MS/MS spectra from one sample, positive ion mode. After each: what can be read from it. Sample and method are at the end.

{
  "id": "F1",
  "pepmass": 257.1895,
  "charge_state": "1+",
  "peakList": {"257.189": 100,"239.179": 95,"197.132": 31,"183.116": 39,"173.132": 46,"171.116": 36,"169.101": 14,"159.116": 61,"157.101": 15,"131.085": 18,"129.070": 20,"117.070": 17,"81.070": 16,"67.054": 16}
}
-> The ion is C18H25O+. Estimated probability 1.00. It comes off at 344 s.

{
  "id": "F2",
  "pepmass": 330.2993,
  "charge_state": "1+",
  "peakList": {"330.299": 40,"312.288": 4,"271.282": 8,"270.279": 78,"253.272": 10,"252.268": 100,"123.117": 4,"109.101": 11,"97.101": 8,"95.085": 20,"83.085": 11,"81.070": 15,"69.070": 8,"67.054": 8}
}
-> Fragment formulas: 270.279 C17H36NO+, 252.268 C17H34N+, 95.085 C7H11+. Ion C19H40NO3+, likely [M+H]+ of C19H39NO3; structure open. Estimated probability 0.96. It comes off at 345 s.

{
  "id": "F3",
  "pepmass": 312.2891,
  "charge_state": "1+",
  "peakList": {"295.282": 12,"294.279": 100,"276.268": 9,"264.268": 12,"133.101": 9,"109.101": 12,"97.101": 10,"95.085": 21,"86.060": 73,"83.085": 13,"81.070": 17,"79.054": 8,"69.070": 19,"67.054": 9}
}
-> The ion is C19H38NO2+. Estimated probability 1.00. It comes off at 362 s.

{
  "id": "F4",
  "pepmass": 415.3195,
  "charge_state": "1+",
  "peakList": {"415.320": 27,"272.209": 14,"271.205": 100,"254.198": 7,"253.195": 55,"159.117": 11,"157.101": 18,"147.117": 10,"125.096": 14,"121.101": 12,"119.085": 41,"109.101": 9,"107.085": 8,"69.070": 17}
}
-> Tentative: diosgenin (C27H42O3, [M+H]+), OC1CCC2(C)C(=CCC3C2CCC2(C)C3CC3OC4(CCC(C)CO4)C(C)C32)C1, or a close isomer. Compound class: Lipids and lipid-like molecules > Prenol lipids. It comes off at 366 s.

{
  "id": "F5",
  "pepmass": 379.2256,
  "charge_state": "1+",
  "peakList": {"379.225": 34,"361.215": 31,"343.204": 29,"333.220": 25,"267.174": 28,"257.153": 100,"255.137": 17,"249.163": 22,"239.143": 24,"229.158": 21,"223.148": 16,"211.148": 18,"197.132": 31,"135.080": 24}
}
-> The ion is C25H31O3+. Estimated probability 0.99. It comes off at 350 s.

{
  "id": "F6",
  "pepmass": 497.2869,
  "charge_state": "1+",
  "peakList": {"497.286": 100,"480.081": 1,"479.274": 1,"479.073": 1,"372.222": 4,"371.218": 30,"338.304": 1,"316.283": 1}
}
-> Ion C28H42NaO6+, likely [M+Na]+ of C28H42O6; structure open. Estimated probability 0.96. It comes off at 365 s.

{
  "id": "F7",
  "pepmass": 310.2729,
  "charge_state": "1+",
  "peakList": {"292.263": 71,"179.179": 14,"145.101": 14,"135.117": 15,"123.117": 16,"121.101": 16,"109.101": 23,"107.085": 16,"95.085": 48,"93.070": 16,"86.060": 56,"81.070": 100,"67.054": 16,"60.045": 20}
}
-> The ion is C19H36NO2+. Estimated probability 1.00. It comes off at 350 s.

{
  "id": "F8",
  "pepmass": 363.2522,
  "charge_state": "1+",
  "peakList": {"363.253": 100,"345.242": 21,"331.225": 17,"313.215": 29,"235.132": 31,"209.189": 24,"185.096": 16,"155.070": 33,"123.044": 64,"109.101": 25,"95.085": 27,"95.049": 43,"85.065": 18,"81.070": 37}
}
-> The ion is C22H35O4+. Class: Prenol lipids. Estimated probability 1.00. It comes off at 352 s.

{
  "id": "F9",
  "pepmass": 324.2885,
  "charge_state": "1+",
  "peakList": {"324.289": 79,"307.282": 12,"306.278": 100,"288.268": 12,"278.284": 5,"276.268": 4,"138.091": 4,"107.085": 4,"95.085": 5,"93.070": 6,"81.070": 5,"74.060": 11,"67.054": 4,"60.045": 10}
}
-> The ion is C20H38NO2+. Estimated probability 1.00. It comes off at 352 s.

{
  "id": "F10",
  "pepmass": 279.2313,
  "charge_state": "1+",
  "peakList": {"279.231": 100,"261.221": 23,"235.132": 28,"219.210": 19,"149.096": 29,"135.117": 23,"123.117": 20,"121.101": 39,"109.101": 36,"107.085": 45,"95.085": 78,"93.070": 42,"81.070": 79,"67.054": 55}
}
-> Main product ions: 95.085 C7H11+, 81.070 C6H9+. The ion is C18H31O2+. Class: Fatty Acyls. Estimated probability 1.00. It comes off at 344 s.

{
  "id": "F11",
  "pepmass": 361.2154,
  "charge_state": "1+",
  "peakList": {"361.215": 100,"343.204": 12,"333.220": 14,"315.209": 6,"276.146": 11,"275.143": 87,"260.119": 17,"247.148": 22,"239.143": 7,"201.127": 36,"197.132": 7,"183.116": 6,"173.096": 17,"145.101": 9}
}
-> The ion is C25H29O2+. Estimated probability 0.96. It comes off at 364 s.

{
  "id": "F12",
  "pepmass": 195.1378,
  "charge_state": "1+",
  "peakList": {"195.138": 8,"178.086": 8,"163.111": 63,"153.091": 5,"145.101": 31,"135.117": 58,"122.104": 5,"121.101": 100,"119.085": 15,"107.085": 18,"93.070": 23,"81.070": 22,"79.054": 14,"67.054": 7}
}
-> The ion is C12H19O2+. Estimated probability 1.00. It comes off at 365 s.

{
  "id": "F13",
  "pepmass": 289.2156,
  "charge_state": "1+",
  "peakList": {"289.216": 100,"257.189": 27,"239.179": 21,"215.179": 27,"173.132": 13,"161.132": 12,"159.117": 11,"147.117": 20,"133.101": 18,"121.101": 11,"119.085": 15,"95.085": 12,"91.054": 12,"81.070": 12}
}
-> The ion is C19H29O2+. Estimated probability 1.00. It comes off at 343 s.

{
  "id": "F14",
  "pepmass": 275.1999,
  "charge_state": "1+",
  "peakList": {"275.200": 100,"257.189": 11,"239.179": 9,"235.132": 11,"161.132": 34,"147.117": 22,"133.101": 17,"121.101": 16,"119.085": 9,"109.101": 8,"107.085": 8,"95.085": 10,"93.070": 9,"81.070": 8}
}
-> Peaks explained: 161.132 C12H17+, 147.117 C11H15+. The ion is C18H27O2+. Class: Fatty Acyls. Estimated probability 1.00. It comes off at 344 s.

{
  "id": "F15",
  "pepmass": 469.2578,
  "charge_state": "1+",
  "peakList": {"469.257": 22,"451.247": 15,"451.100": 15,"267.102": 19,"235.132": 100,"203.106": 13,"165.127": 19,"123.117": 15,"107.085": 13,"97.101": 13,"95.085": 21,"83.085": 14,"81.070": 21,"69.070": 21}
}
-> Assigned ions: 235.132 C14H19O3+, 95.085 C7H11+, 69.070 C5H9+. Best ion formula, uncertain: C28H37O6+. Estimated probability 0.78. It comes off at 358 s.

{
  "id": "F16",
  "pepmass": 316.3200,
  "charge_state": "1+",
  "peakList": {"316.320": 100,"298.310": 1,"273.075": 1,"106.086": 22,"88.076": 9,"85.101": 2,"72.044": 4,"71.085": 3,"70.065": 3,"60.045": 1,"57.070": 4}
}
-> Peaks explained: 85.101 C6H13+, 71.085 C5H11+, 57.070 C4H9+. The ion is C19H42NO2+. Estimated probability 1.00. It comes off at 364 s.

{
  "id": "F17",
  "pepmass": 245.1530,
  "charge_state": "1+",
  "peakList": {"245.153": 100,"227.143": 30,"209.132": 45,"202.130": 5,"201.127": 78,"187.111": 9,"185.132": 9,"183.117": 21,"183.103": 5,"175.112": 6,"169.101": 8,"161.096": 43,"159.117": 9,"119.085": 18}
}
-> Fragments: 227.143 C16H19O+, 209.132 C16H17+, 201.127 C14H17O+, 183.117 C14H15+, 161.096 C11H13O+, 119.085 C9H11+. The ion is C16H21O2+. Estimated probability 0.99. It comes off at 364 s.

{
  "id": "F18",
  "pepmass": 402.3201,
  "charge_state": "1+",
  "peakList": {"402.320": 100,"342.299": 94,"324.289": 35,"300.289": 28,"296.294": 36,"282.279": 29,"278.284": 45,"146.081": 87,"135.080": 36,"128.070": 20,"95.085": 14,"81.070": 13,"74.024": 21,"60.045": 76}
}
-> The ion is C22H44NO5+. Estimated probability 0.93. It comes off at 367 s.

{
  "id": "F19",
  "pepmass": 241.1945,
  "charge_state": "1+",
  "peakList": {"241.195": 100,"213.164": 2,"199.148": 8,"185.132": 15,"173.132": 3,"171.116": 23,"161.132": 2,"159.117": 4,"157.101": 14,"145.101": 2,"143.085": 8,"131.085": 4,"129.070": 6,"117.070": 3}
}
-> The ion is C18H25+. Estimated probability 1.00. It comes off at 367 s.

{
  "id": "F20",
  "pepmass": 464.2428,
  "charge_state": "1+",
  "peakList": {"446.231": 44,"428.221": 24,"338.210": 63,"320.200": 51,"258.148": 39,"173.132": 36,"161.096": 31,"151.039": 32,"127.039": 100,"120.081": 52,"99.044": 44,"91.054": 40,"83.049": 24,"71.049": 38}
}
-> The ion is C28H34NO5+. Estimated probability 1.00. It comes off at 354 s.

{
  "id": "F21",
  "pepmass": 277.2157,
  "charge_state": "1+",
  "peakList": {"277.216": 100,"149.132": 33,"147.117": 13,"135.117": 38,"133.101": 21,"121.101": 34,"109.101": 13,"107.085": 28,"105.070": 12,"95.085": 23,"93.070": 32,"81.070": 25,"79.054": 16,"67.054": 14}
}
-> Assigned ions: 135.117 C10H15+, 121.101 C9H13+. The ion is C18H29O2+. Estimated probability 1.00. It comes off at 360 s.

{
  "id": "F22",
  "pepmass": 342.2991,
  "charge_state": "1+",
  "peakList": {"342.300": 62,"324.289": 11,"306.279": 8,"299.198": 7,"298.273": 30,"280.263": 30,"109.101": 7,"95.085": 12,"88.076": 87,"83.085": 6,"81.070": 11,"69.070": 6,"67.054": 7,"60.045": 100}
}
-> Best ion formula, uncertain: C20H40NO3+. Estimated probability 0.81. It comes off at 365 s.

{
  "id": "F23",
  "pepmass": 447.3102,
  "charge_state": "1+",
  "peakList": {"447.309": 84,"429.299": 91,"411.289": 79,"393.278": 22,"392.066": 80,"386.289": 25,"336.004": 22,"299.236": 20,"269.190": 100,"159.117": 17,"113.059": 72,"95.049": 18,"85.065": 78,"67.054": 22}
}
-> Fragments: 429.299 C27H41O4+, 269.190 C19H25O+. The ion is C27H43O5+. Class: Steroids and steroid derivatives. Estimated probability 1.00. It comes off at 356 s.

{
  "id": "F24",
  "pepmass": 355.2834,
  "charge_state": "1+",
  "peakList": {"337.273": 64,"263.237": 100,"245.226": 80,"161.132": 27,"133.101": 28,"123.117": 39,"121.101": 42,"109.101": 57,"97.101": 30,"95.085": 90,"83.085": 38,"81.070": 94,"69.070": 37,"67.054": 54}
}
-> The ion is C21H39O4+. Estimated probability 1.00. It comes off at 363 s.

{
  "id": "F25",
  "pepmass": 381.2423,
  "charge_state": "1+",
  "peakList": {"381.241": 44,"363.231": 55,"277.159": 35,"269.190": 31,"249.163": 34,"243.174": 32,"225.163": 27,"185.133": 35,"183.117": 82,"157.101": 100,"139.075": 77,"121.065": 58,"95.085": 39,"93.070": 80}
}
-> Fragment formulas: 183.117 C14H15+, 157.101 C12H13+, 139.075 C8H11O2+, 93.070 C7H9+. The ion is C25H33O3+. Estimated probability 0.99. It comes off at 357 s.

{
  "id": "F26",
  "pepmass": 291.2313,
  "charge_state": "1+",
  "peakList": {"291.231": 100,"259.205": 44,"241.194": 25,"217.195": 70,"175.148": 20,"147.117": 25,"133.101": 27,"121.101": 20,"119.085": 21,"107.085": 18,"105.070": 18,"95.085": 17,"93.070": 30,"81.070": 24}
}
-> The ion is C19H31O2+. Estimated probability 1.00. It comes off at 366 s.

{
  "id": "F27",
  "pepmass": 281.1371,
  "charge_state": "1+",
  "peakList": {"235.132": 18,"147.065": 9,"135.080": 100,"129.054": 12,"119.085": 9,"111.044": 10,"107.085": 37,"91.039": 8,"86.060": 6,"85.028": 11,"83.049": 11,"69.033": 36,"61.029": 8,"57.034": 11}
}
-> The ion is C15H21O5+. Estimated probability 1.00. It comes off at 346 s.
Structure candidates for C15H22O6 [M+H-H2O]+, most likely first: Cc1ccc(C2OC(CO)C(O)C(C(O)CO)O2)cc1C 27% | Cc1ccc(C2OCC(O)C(C(O)C(O)CO)O2)cc1C 9% | Cc1ccc(C2OCC(O)C(C(O)C(O)CO)O2)c(C)c1 7% | something else 57%

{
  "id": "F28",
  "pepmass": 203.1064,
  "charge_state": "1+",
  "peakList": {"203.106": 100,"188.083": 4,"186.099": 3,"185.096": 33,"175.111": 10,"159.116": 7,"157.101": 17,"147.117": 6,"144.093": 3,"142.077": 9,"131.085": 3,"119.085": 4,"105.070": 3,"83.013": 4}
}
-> The ion is C13H15O2+. Possibly formed in the source. Estimated probability 1.00. It comes off at 347 s.

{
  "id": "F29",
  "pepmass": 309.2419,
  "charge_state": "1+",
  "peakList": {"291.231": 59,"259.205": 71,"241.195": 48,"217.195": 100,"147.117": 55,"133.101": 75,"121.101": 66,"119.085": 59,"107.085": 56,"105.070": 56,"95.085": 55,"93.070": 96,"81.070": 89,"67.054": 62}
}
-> Assigned ions: 259.205 C18H27O+, 217.195 C16H25+, 133.101 C10H13+, 121.101 C9H13+, 93.070 C7H9+, 81.070 C6H9+. The ion is C19H33O3+. Estimated probability 1.00. It comes off at 366 s.

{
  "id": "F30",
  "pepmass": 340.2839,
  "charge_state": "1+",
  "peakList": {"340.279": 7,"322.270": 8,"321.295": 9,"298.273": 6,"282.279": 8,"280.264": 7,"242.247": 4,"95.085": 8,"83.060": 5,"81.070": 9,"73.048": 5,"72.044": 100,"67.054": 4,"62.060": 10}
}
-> Ion C20H38NO3+, likely [M+H]+ of C20H37NO3; structure open. Estimated probability 0.90. It comes off at 368 s.

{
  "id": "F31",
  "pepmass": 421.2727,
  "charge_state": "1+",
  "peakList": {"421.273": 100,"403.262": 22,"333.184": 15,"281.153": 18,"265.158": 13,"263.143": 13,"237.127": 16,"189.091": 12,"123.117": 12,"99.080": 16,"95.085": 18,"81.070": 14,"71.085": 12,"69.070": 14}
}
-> Peaks explained: 403.262 C28H35O2+, 95.085 C7H11+. The ion is C28H37O3+. Estimated probability 0.98. It comes off at 359 s.

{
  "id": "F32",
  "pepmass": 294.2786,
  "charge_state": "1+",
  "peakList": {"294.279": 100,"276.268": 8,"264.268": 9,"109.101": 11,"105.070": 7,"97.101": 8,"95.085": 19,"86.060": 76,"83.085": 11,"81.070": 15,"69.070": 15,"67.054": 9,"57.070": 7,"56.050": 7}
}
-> Peaks explained: 95.085 C7H11+, 86.060 C4H8NO+. The ion is C19H36NO+. Estimated probability 0.99. It comes off at 362 s.

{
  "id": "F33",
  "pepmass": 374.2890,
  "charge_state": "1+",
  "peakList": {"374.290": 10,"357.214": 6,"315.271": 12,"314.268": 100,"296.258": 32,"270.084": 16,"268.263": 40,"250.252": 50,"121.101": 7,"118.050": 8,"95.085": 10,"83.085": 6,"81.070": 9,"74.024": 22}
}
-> Ion C20H40NO5+, likely [M+H]+ of C20H39NO5; structure open. Class: Carboxylic acids and derivatives. Estimated probability 0.96. It comes off at 350 s.
Structure candidates for C20H39NO5 [M+H]+, most likely first: CCCCCCCCCCCCCC(CC(O)C(N)C(=O)O)OC(C)=O (in silico) 12% | something else 88%

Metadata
Sample origin: Alternaria
Acquired on: Q Exactive
Sample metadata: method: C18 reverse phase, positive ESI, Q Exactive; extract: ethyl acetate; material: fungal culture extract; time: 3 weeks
Data set: Chemical and Genetic Fungal Diversity
